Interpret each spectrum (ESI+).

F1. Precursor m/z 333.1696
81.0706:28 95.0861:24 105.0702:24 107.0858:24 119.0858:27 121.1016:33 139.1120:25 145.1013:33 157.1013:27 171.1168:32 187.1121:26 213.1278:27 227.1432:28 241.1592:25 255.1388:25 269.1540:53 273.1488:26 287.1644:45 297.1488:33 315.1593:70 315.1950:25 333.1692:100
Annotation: Ion formula C19H25O5+; adduct and structure open. Eluted at 455 s.
Fragment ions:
333.1692: C19H25O5+ (precursor)
315.1593: C19H23O4+ (H2O lost)
297.1488: C19H21O3+ (2 H2O lost)
287.1644: C18H23O3+ (CH2O2 lost)
273.1488: C17H21O3+ (C2H4O2 lost)
269.1540: C18H21O2+ (CH2O2 + H2O lost)
255.1388: C17H19O2+ (C2H6O3 lost)
241.1592: C17H21O+ (C2H4O4 lost)
227.1432: C16H19O+
213.1278: C15H17O+
187.1121: C13H15O+
171.1168: C13H15+
157.1013: C12H13+
139.1120: C9H15O+
121.1016: C9H13+
119.0858: C9H11+
107.0858: C8H11+
105.0702: C8H9+
95.0861: C7H11+
81.0706: C6H9+

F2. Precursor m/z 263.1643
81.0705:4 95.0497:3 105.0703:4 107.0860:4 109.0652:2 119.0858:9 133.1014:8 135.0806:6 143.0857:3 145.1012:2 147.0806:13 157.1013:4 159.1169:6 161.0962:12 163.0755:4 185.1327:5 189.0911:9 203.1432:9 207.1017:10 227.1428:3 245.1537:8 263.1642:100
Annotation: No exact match. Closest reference: artemisinin, CC1CCC2C(C)C(=O)OC3OC4(C)CCC1C32OO4 ([M+H-H2O]+ 265.1434), shifted by -1.9793 (+CH2 -O). That gives C16H23O3+. The formula is firmer than the structure. Eluted at 456 s.
Fragment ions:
263.1642: C16H23O3+ (precursor)
245.1537: C16H21O2+ (H2O lost)
207.1017: C12H15O3+ (C4H8 lost)
203.1432: C14H19O+ (C2H4O2 lost)
189.0911: C12H13O2+ (C4H10O lost)
185.1327: C14H17+ (C2H6O3 lost)
161.0962: C11H13O+
159.1169: C12H15+
157.1013: C12H13+
147.0806: C10H11O+
143.0857: C11H11+
135.0806: C9H11O+
119.0858: C9H11+
109.0652: C7H9O+
107.0860: C8H11+
105.0703: C8H9+
95.0497: C6H7O+
81.0705: C6H9+

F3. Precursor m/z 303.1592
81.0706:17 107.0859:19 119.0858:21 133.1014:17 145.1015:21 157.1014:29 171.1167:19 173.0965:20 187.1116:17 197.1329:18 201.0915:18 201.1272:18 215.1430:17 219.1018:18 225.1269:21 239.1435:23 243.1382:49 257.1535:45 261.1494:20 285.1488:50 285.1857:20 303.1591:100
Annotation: Ion formula C18H23O4+; adduct and structure open. Eluted at 462 s.
Fragment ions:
303.1591: C18H23O4+ (precursor)
285.1488: C18H21O3+ (H2O lost)
261.1494: C16H21O3+ (C2H2O lost)
243.1382: C16H19O2+ (C2H4O2 lost)
239.1435: C17H19O+ (CH2O2 + H2O lost)
219.1018: C13H15O3+ (C5H8O lost)
215.1430: C15H19O+ (C3H4O3 lost)
201.1272: C14H17O+
201.0915: C13H13O2+
197.1329: C15H17+
187.1116: C13H15O+
173.0965: C12H13O+
171.1167: C13H15+
157.1014: C12H13+
119.0858: C9H11+
107.0859: C8H11+
81.0706: C6H9+

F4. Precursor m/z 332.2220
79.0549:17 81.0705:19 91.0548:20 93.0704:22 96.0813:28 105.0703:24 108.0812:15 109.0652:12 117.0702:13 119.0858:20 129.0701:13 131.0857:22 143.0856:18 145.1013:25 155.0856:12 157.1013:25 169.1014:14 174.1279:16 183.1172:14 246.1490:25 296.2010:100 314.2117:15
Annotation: Ion formula C20H30NO3+; adduct and structure open. Eluted at 462 s.
Fragment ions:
314.2117: C20H28NO2+ (H2O lost)
296.2010: C20H26NO+ (2 H2O lost)
246.1490: C15H20NO2+ (C5H10O lost)
183.1172: C14H15+
174.1279: C12H16N+
169.1014: C13H13+
157.1013: C12H13+
155.0856: C12H11+
143.0856: C11H11+
131.0857: C10H11+
129.0701: C10H9+
119.0858: C9H11+
117.0702: C9H9+
109.0652: C7H9O+
108.0812: C7H10N+
105.0703: C8H9+
96.0813: C6H10N+
93.0704: C7H9+
91.0548: C7H7+
81.0705: C6H9+
79.0549: C6H7+

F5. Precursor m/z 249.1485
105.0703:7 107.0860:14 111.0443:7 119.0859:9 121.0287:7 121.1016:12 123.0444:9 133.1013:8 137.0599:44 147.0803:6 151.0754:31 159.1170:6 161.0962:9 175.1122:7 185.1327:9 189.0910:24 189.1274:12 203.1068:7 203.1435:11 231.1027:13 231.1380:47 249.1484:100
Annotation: C15H21O3+; most likely C15H20O3 as [M+H]+. No structure assigned. Eluted at 466 s.
Fragment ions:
249.1484: C15H21O3+ (precursor)
231.1380: C15H19O2+ (H2O lost)
203.1435: C14H19O+ (CH2O2 lost)
203.1068: C13H15O2+ (C2H6O lost)
189.1274: C13H17O+ (C2H4O2 lost)
189.0910: C12H13O2+ (C3H8O lost)
185.1327: C14H17+ (CH2O2 + H2O lost)
175.1122: C12H15O+ (C3H6O2 lost)
161.0962: C11H13O+ (C4H8O2 lost)
159.1170: C12H15+ (C3H6O3 lost)
151.0754: C9H11O2+ (C6H10O lost)
147.0803: C10H11O+
137.0599: C8H9O2+
123.0444: C7H7O2+
121.1016: C9H13+
121.0287: C7H5O2+
119.0859: C9H11+
111.0443: C6H7O2+
107.0860: C8H11+
105.0703: C8H9+

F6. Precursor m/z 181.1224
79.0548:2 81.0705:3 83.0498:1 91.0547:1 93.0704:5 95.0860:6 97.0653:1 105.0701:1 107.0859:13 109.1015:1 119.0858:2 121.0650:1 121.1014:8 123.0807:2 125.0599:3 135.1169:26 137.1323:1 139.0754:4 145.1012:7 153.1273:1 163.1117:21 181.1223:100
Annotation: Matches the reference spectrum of Dihydroactinidiolide. Formula C11H16O2, ion [M+H]+, structure O=C1C=C2C(C)(C)CCCC2(C)O1. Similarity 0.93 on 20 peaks. Eluted at 468 s.
Fragment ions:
181.1223: C11H17O2+ (precursor)
163.1117: C11H15O+ (H2O lost)
153.1273: C10H17O+ (CO lost)
139.0754: C8H11O2+ (C3H6 lost)
137.1323: C10H17+ (CO2 lost)
135.1169: C10H15+ (CH2O2 lost)
125.0599: C7H9O2+ (C4H8 lost)
123.0807: C8H11O+ (C3H6O lost)
121.1014: C9H13+ (C2H4O2 lost)
121.0650: C8H9O+ (C3H8O lost)
119.0858: C9H11+ (C2H6O2 lost)
109.1015: C8H13+ (C3H4O2 lost)
107.0859: C8H11+ (C3H6O2 lost)
105.0701: C8H9+ (C3H8O2 lost)
97.0653: C6H9O+ (C5H8O lost)
95.0860: C7H11+ (C4H6O2 lost)
93.0704: C7H9+ (C4H8O2 lost)
91.0547: C7H7+ (C4H10O2 lost)
81.0705: C6H9+
79.0548: C6H7+

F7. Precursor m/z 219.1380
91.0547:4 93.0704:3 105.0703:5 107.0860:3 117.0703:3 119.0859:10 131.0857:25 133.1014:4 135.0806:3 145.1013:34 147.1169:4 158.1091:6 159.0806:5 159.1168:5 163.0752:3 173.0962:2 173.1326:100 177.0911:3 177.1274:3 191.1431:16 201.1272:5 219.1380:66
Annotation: Ion formula C14H19O2+; adduct and structure open. Eluted at 469 s.
Fragment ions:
219.1380: C14H19O2+ (precursor)
201.1272: C14H17O+ (H2O lost)
191.1431: C13H19O+ (CO lost)
173.1326: C13H17+ (CH2O2 lost)
159.1168: C12H15+ (C2H4O2 lost)
159.0806: C11H11O+ (C3H8O lost)
147.1169: C11H15+ (C3H4O2 lost)
131.0857: C10H11+ (C4H8O2 lost)
119.0859: C9H11+
105.0703: C8H9+

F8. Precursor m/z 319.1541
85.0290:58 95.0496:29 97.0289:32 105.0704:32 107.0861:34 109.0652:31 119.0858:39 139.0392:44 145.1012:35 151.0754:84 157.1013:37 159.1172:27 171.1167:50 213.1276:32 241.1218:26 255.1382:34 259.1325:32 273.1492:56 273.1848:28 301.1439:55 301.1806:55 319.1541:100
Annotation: Ion formula C18H23O5+; adduct and structure open. Eluted at 472 s.
Fragment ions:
319.1541: C18H23O5+ (precursor)
301.1439: C18H21O4+ (H2O lost)
273.1492: C17H21O3+ (CH2O2 lost)
255.1382: C17H19O2+ (CH2O2 + H2O lost)
213.1276: C15H17O+
171.1167: C13H15+
159.1172: C12H15+
157.1013: C12H13+
151.0754: C9H11O2+
139.0392: C7H7O3+
119.0858: C9H11+
109.0652: C7H9O+
107.0861: C8H11+
105.0704: C8H9+
97.0289: C5H5O2+
95.0496: C6H7O+
85.0290: C4H5O2+

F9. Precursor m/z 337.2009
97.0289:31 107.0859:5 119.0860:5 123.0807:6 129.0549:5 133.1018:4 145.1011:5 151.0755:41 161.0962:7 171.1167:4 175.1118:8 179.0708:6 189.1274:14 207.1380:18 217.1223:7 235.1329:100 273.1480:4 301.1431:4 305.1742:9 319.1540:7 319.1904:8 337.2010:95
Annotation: C19H29O5+; most likely C19H28O5 as [M+H]+. No structure assigned. Eluted at 472 s.
Fragment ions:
337.2010: C19H29O5+ (precursor)
319.1904: C19H27O4+ (H2O lost)
235.1329: C14H19O3+
217.1223: C14H17O2+
207.1380: C13H19O2+
189.1274: C13H17O+
179.0708: C10H11O3+
175.1118: C12H15O+
171.1167: C13H15+
161.0962: C11H13O+
151.0755: C9H11O2+
129.0549: C6H9O3+
123.0807: C8H11O+
119.0860: C9H11+
107.0859: C8H11+
97.0289: C5H5O2+

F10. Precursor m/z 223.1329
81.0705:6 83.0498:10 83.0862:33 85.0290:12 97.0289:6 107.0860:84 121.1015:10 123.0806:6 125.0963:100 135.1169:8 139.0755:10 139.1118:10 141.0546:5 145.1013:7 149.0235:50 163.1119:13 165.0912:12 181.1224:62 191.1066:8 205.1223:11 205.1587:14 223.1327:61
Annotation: Ion formula C13H19O3+; adduct and structure open. Eluted at 475 s.
Fragment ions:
223.1327: C13H19O3+ (precursor)
205.1223: C13H17O2+ (H2O lost)
191.1066: C12H15O2+ (CH4O lost)
181.1224: C11H17O2+ (C2H2O lost)
165.0912: C10H13O2+ (C3H6O lost)
163.1119: C11H15O+ (C2H4O2 lost)
141.0546: C7H9O3+ (C6H10 lost)
139.1118: C9H15O+ (C4H4O2 lost)
139.0755: C8H11O2+ (C5H8O lost)
135.1169: C10H15+ (C3H4O3 lost)
125.0963: C8H13O+ (C5H6O2 lost)
123.0806: C8H11O+
121.1015: C9H13+
107.0860: C8H11+
97.0289: C5H5O2+
85.0290: C4H5O2+
83.0862: C6H11+
83.0498: C5H7O+
81.0705: C6H9+

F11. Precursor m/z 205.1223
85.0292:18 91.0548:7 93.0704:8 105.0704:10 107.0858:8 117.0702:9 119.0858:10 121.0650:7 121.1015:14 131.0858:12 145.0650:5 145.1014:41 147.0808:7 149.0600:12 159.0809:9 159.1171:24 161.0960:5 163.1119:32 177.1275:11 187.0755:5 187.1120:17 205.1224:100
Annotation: Ion formula C13H17O2+; adduct and structure open. Eluted at 477 s.
Fragment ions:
205.1224: C13H17O2+ (precursor)
187.1120: C13H15O+ (H2O lost)
177.1275: C12H17O+ (CO lost)
163.1119: C11H15O+ (C2H2O lost)
161.0960: C11H13O+ (C2H4O lost)
159.1171: C12H15+ (CH2O2 lost)
159.0809: C11H11O+ (C2H6O lost)
149.0600: C9H9O2+ (C4H8 lost)
147.0808: C10H11O+ (C3H6O lost)
145.0650: C10H9O+ (C3H8O lost)
131.0858: C10H11+ (C3H6O2 lost)
121.1015: C9H13+ (C4H4O2 lost)
121.0650: C8H9O+ (C5H8O lost)
119.0858: C9H11+ (C4H6O2 lost)
117.0702: C9H9+ (C4H8O2 lost)
107.0858: C8H11+ (C5H6O2 lost)
105.0704: C8H9+
93.0704: C7H9+
91.0548: C7H7+
85.0292: C4H5O2+

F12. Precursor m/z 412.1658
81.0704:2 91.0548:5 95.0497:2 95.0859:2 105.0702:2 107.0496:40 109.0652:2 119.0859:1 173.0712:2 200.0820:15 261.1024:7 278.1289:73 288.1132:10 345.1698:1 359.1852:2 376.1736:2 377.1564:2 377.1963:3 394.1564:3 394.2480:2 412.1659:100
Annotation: [M+H]+ of C25H21N3O3. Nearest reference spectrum Coelenteramide, O=C(Cc1ccc(O)cc1)Nc1ncc(-c2ccc(O)cc2)nc1Cc1ccccc1; the fit is partial, so an isomer is as likely. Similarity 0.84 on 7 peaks. Eluted at 478 s.
Fragment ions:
412.1659: C25H22N3O3+ (precursor)
394.1564: C25H20N3O2+ (H2O lost)
288.1132: C18H14N3O+
278.1289: C17H16N3O+
261.1024: C17H13N2O+
200.0820: C11H10N3O+
107.0496: C7H7O+
91.0548: C7H7+

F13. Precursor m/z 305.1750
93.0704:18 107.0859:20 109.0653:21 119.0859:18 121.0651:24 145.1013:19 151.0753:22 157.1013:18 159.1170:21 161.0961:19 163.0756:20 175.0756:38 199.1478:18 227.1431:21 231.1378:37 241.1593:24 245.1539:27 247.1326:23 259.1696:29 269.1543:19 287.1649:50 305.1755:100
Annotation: Ion formula C18H25O4+; adduct and structure open. Eluted at 479 s.
Fragment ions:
305.1755: C18H25O4+ (precursor)
287.1649: C18H23O3+ (H2O lost)
269.1543: C18H21O2+ (2 H2O lost)
259.1696: C17H23O2+ (CH2O2 lost)
245.1539: C16H21O2+ (C2H4O2 lost)
241.1593: C17H21O+ (CH2O2 + H2O lost)
231.1378: C15H19O2+ (C3H6O2 lost)
227.1431: C16H19O+ (C2H6O3 lost)
175.0756: C11H11O2+
163.0756: C10H11O2+
161.0961: C11H13O+
159.1170: C12H15+
157.1013: C12H13+
151.0753: C9H11O2+
121.0651: C8H9O+
119.0859: C9H11+
109.0653: C7H9O+
107.0859: C8H11+
93.0704: C7H9+

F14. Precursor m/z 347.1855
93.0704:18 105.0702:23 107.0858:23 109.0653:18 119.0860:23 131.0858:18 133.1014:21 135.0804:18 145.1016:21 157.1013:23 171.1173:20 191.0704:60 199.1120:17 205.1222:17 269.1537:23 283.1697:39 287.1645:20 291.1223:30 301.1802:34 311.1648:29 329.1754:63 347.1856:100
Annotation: Ion formula C20H27O5+; adduct and structure open. Eluted at 481 s.
Fragment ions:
347.1856: C20H27O5+ (precursor)
329.1754: C20H25O4+ (H2O lost)
311.1648: C20H23O3+ (2 H2O lost)
301.1802: C19H25O3+ (CH2O2 lost)
287.1645: C18H23O3+ (C2H4O2 lost)
283.1697: C19H23O2+ (CH2O2 + H2O lost)
269.1537: C18H21O2+ (C2H6O3 lost)
205.1222: C13H17O2+
199.1120: C14H15O+
191.0704: C11H11O3+
171.1173: C13H15+
157.1013: C12H13+
135.0804: C9H11O+
131.0858: C10H11+
119.0860: C9H11+
109.0653: C7H9O+
107.0858: C8H11+
105.0702: C8H9+
93.0704: C7H9+

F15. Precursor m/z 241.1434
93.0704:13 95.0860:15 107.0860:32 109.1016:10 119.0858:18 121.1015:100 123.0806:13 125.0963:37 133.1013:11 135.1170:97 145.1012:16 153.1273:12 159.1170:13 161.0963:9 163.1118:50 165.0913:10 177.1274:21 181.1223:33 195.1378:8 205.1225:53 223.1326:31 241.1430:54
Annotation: C13H21O4+; most likely C13H20O4 as [M+H]+. No structure assigned. Eluted at 481 s.
Fragment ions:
241.1430: C13H21O4+ (precursor)
205.1225: C13H17O2+ (2 H2O lost)
195.1378: C12H19O2+ (CH2O2 lost)
181.1223: C11H17O2+ (C2H4O2 lost)
177.1274: C12H17O+ (CH2O2 + H2O lost)
165.0913: C10H13O2+ (C3H8O2 lost)
163.1118: C11H15O+ (C2H6O3 lost)
161.0963: C11H13O+ (C2H8O3 lost)
159.1170: C12H15+ (CH6O4 lost)
153.1273: C10H17O+ (C3H4O3 lost)
135.1170: C10H15+
125.0963: C8H13O+
123.0806: C8H11O+
121.1015: C9H13+
119.0858: C9H11+
109.1016: C8H13+
107.0860: C8H11+
95.0860: C7H11+
93.0704: C7H9+

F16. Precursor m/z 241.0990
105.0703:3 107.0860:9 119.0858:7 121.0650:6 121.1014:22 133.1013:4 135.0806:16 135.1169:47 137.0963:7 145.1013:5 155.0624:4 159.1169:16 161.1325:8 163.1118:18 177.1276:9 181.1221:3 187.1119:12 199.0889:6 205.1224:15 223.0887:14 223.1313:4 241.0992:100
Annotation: Ion formula C13H18ClO2+; adduct and structure open. Eluted at 487 s.
Fragment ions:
241.0992: C13H18ClO2+ (precursor)
223.0887: C13H16ClO+ (H2O lost)
205.1224: C13H17O2+ (HCl lost)
199.0889: C11H16ClO+ (C2H2O lost)
187.1119: C13H15O+ (H3ClO lost)
181.1221: C11H17O2+ (C2HCl lost)
177.1276: C12H17O+ (CHClO lost)
163.1118: C11H15O+ (C2H3ClO lost)
161.1325: C12H17+ (CHClO2 lost)
159.1169: C12H15+ (CH3ClO2 lost)
155.0624: C9H12Cl+ (C4H6O2 lost)
137.0963: C9H13O+
135.1169: C10H15+
135.0806: C9H11O+
121.1014: C9H13+
121.0650: C8H9O+
119.0858: C9H11+
107.0860: C8H11+
105.0703: C8H9+

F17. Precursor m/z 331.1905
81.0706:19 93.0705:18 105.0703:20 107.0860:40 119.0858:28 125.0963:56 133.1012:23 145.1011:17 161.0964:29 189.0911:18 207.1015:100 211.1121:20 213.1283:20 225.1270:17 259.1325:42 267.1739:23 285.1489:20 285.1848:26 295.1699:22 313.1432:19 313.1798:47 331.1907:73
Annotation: Ion formula C20H27O4+; adduct and structure open. Eluted at 487 s.
Fragment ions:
331.1907: C20H27O4+ (precursor)
295.1699: C20H23O2+ (2 H2O lost)
285.1489: C18H21O3+ (C2H6O lost)
213.1283: C15H17O+
211.1121: C15H15O+
207.1015: C12H15O3+
189.0911: C12H13O2+
161.0964: C11H13O+
125.0963: C8H13O+
119.0858: C9H11+
107.0860: C8H11+
105.0703: C8H9+
93.0705: C7H9+
81.0706: C6H9+

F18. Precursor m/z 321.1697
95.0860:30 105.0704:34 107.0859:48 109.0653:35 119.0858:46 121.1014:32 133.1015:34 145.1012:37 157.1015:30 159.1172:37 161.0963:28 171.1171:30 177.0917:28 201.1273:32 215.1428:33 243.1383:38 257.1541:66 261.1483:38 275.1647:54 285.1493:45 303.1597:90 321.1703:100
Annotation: C18H25O5+; most likely C18H24O5 as [M+H]+. No structure assigned. Eluted at 488 s.
Fragment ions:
321.1703: C18H25O5+ (precursor)
303.1597: C18H23O4+ (H2O lost)
285.1493: C18H21O3+ (2 H2O lost)
275.1647: C17H23O3+ (CH2O2 lost)
257.1541: C17H21O2+ (CH2O2 + H2O lost)
243.1383: C16H19O2+ (C2H6O3 lost)
201.1273: C14H17O+
177.0917: C11H13O2+
171.1171: C13H15+
161.0963: C11H13O+
159.1172: C12H15+
157.1015: C12H13+
121.1014: C9H13+
119.0858: C9H11+
109.0653: C7H9O+
107.0859: C8H11+
105.0704: C8H9+
95.0860: C7H11+

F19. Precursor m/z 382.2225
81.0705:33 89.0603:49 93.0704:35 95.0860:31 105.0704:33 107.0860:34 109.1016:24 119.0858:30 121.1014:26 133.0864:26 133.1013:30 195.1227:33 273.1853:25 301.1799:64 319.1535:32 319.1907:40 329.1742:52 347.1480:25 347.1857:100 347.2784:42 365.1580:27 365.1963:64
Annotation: C20H32NO6+; most likely C20H28O6 as [M+NH4]+. No structure assigned. Eluted at 489 s.
Fragment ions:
365.1963: C20H29O6+ (NH3 lost)
347.1857: C20H27O5+ (H2O + NH3 lost)
319.1907: C19H27O4+ (CH5NO2 lost)
301.1799: C19H25O3+ (CH7NO3 lost)
273.1853: C18H25O2+
195.1227: C8H19O5+
121.1014: C9H13+
119.0858: C9H11+
109.1016: C8H13+
107.0860: C8H11+
105.0704: C8H9+
95.0860: C7H11+
93.0704: C7H9+
89.0603: C4H9O2+
81.0705: C6H9+

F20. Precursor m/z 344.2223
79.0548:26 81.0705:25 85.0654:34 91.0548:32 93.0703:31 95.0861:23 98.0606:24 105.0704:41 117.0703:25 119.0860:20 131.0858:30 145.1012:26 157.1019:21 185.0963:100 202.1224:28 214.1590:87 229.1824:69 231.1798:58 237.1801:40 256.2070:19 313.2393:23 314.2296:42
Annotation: Ion formula C21H30NO3+; adduct and structure open. Eluted at 492 s.
Fragment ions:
256.2070: C18H26N+ (C3H4O3 lost)
229.1824: C16H23N+•
214.1590: C15H20N+
202.1224: C13H16NO+
185.0963: C13H13O+
157.1019: C12H13+
131.0858: C10H11+
119.0860: C9H11+
117.0703: C9H9+
105.0704: C8H9+
98.0606: C5H8NO+
95.0861: C7H11+
93.0703: C7H9+
91.0548: C7H7+
85.0654: C5H9O+
81.0705: C6H9+
79.0548: C6H7+

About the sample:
Source given for the study: environmental samples
MS platform: Q Exactive
Study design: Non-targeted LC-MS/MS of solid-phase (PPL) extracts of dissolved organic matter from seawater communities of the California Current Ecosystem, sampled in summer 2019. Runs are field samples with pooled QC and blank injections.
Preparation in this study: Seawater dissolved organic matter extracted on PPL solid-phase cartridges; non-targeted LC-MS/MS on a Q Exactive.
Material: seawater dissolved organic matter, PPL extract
Extract: PPL solid-phase extraction
Setting: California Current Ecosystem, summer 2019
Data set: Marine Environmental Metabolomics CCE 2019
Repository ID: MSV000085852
